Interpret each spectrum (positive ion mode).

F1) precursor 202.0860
strong (>30%): 160.076 [C10H10NO+ (loss of C2H2O)]
medium (5-30%): 202.086 [C12H12NO2+ (precursor)] 184.076 [C12H10NO+ (loss of H2O)] 170.060 [C11H8NO+ (loss of CH4O)] 158.060 156.081 130.065 [C9H8N+ (loss of C3H4O2)]
weak (<5%): 132.081 [C9H10N+ (loss of C3H2O2)]
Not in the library, but it fragments like Methyl-2-hydroxy-3-(1H-indol-2-yl)propanoate (COC(=O)C(O)Cc1cc2ccccc2[nH]1) offset by -18.0106 = -H2O. Ion formula C12H12NO2+. Suggests water lost: an anhydro form, or an in-source dehydration ion of the same compound. The link is tentative. It comes off at 6.6 min.

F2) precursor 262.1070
strong (>30%): 130.065 [C9H8N+]
medium (5-30%): 262.107 [C14H16NO4+ (precursor)] 244.097 [C14H14NO3+ (loss of H2O)] 226.086 [C14H12NO2+ (loss of 2 H2O)] 198.091 [C13H12NO+ (loss of CH2O2 + H2O)] 184.076 [C12H10NO+ (loss of C2H6O3)] 172.076 [C11H10NO+ (loss of C3H6O3)] 160.076 [C10H10NO+] 158.060 [C10H8NO+] 156.081 [C11H10N+] 132.081 [C9H10N+] 118.065 [C8H8N+]
Composition C14H16NO4+; not identified further. It comes off at 6.5 min.
Ranked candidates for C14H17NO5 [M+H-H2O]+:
- iglu#1, OCC1OC(n2ccc3ccccc32)C(O)C(O)C1O 0.20
- 2-(1H-indol-3-ylmethyl)oxane-2,3,4,5-tetrol, OC1COC(O)(Cc2c[nH]c3ccccc23)C(O)C1O 0.05
- something else 0.75

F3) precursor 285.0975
strong (>30%): 137.046 [C5H5N4O+]
medium (5-30%): 285.098 [C14H13N4O3+ (precursor)] 131.049 [C9H7O+] 107.049 [C7H7O+] 103.055 [C8H7+]
weak (<5%): 149.060 [C9H9O2+]
Likely formula C14H12N4O3 ([M+H]+, ion C14H13N4O3+). Class: Carboxylic acids and derivatives. It comes off at 6.6 min.

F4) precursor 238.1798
strong (>30%): 238.180 [C14H24NO2+ (precursor)] 177.127 [C12H17O+ (loss of C2H7NO)] 135.117 [C10H15+] 93.070 [C7H9+] 62.061 [C2H8NO+]
medium (5-30%): 220.168 220.133 159.117 [C12H15+ (loss of C2H9NO2)] 152.071 [C8H10NO2+ (loss of C6H14)] 149.132 [C11H17+ (loss of C3H7NO2)] 133.101 [C10H13+] 107.086 [C8H11+] 95.086 [C7H11+] 88.040 [C3H6NO2+] 86.097 85.065 [C5H9O+] 81.070 [C6H9+] 79.055 [C6H7+] 67.055 [C5H7+]
weak (<5%): 168.102 [C9H14NO2+ (loss of C5H10)] 131.085 70.029 [C3H4NO+]
[M+H]+ of NAE 12:3, C14H23NO2 (rule-based lipid annotation). It comes off at 6.6 min.

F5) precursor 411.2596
strong (>30%): 298.176 [C14H24N3O4+] 215.139 [C10H19N2O3+] 197.128 [C10H17N2O2+] 169.134 [C9H17N2O+] 153.102 [C8H13N2O+] 70.066 [C4H8N+]
medium (5-30%): 181.097 [C9H13N2O2+] 141.139 [C8H17N2+] 112.112 [C7H14N+] 98.097 [C6H12N+]
weak (<5%): 56.050 [C3H6N+]
Likely formula C20H34N4O5 ([M+H]+, ion C20H35N4O5+). Class: Polypeptides. It comes off at 6.5 min.

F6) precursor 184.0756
strong (>30%): 184.076 [C12H10NO+ (precursor)] 156.081 [C11H10N+ (loss of CO)]
medium (5-30%): 129.070 [C10H9+ (loss of C2HNO)]
Composition C12H10NO+; not identified further. It comes off at 6.5 min.

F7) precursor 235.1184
strong (>30%): 235.119 [C11H15N4O2+ (precursor)]
medium (5-30%): 207.125 [C10H15N4O+ (loss of CO)] 166.061 [C7H8N3O2+ (loss of C4H7N)] 151.075 110.072 [C5H8N3+] 70.066 [C4H8N+]
weak (<5%): 217.108 [C11H13N4O+ (loss of H2O)] 213.270 190.799 173.107 167.076 166.073 165.139 162.103 [C9H12N3+ (loss of C2H3NO2)] 138.066 [C6H8N3O+ (loss of C5H7NO)] 109.076 92.031 86.097 84.081 82.053 72.081
Tentative: Cyclo(his-pro) (C11H14N4O2, [M+H]+), c1ncc(CC2NC(=O)C3CCCN3C2=O)[nH]1, or a close isomer. Compound class: Carboxylic acids and derivatives. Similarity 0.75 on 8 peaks. It comes off at 6.6 min.

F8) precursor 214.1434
strong (>30%): 214.143 [C11H20NO3+ (precursor)] 196.133 [C11H18NO2+ (loss of H2O)] 130.065 [C9H8N+ (loss of C2H12O3)]
medium (5-30%): 196.170 186.091 168.081 124.112 [C8H14N+ (loss of C3H6O3)] 118.065 [C8H8N+ (loss of C3H12O3)] 97.029 [C5H5O2+]
weak (<5%): 70.066 [C4H8N+] 62.061 [C2H8NO+]
Composition C11H20NO3+; not identified further. It comes off at 6.6 min.
Ranked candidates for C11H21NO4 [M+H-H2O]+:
- 9-(2-hydroxyethylamino)-9-oxononanoic acid, O=C(O)CCCCCCCC(=O)NCCO 0.16
- something else 0.84

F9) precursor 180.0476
strong (>30%): 180.048 [C9H10NOS+ (precursor)] 163.045 [C9H9NS+•] 117.058 [C8H7N+•]
medium (5-30%): 165.024 [C8H7NOS+•] 132.044 [C8H6NO+ (loss of CH4S)]
weak (<5%): 148.021 [C8H6NS+ (loss of CH4O)]
Likely formula C9H9NOS ([M+H]+, ion C9H10NOS+). Class: Indoles and derivatives. It comes off at 6.5 min.
Ranked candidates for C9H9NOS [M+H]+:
- 3-methylsulfinyl-1H-indole, CS(=O)c1c[nH]c2ccccc12 0.15
- something else 0.85

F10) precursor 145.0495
strong (>30%): 97.029 [C5H5O2+ (loss of CH4O2)] 85.029 [C4H5O2+ (loss of C2H4O2)]
medium (5-30%): 109.029 [C6H5O2+ (loss of 2 H2O)] 81.034 [C5H5O+ (loss of CH2O2 + H2O)] 69.034 [C4H5O+ (loss of C2H4O3)] 61.029 [C2H5O2+ (loss of C4H4O2)] 57.034 [C3H5O+ (loss of C3H4O3)] 55.019 [C3H3O+ (loss of C3H6O3)] 53.039 [C4H5+ (loss of C2H4O4)]
weak (<5%): 127.039 [C6H7O3+ (loss of H2O)] 99.044 [C5H7O2+ (loss of CH2O2)] 71.050 [C4H7O+ (loss of C2H2O3)]
Composition C6H9O4+; not identified further. It comes off at 6.6 min.

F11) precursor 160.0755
strong (>30%): 160.076 [C10H10NO+ (precursor)]
medium (5-30%): 142.065 [C10H8N+ (loss of H2O)] 132.081 [C9H10N+ (loss of CO)] 130.065 [C9H8N+ indolylmethyl (quinolinium)] 118.065 [C8H8N+ (loss of C2H2O)]
weak (<5%): 132.045 131.073 [C9H9N+•] 117.058 [C8H7N+•] 115.055 [C9H7+ (loss of CH3NO)] 113.964 91.055 [C7H7+ (loss of C3H3NO)]
[M+H]+ of Indole-3-acetaldehyde (C10H9NO); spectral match. O=CCc1c[nH]c2ccccc12. Compound class: Indoles and derivatives. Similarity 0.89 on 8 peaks. It comes off at 6.5 min.

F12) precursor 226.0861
strong (>30%): 226.086 [C14H12NO2+ (precursor)] 208.076 [C14H10NO+ (loss of H2O)] 198.091 [C13H12NO+ (loss of CO)] 180.081 [C13H10N+ (loss of CH2O2)] 170.096 [C12H12N+ (loss of C2O2)]
medium (5-30%): 196.076 [C13H10NO+ (loss of CH2O)] 184.076 [C12H10NO+ (loss of C2H2O)] 183.068 182.060 [C12H8NO+ (loss of C2H4O)] 170.060 [C11H8NO+ (loss of C3H4O)] 168.081 [C12H10N+ (loss of C2H2O2)] 158.060 [C10H8NO+ (loss of C4H4O)] 156.081 [C11H10N+ (loss of C3H2O2)] 154.065 [C11H8N+ (loss of C3H4O2)] 130.065 [C9H8N+ (loss of C5H4O2)]
weak (<5%): 171.068
Composition C14H12NO2+; not identified further. Class: Indoles and derivatives. It comes off at 6.5 min.

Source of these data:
Source: Caenorhabditis elegans
Instrument: Q Exactive HF
Genotype: wild type (N2)
Material: spent medium (exo-metabolome)
Method: MS2 acquisition: top5
Title: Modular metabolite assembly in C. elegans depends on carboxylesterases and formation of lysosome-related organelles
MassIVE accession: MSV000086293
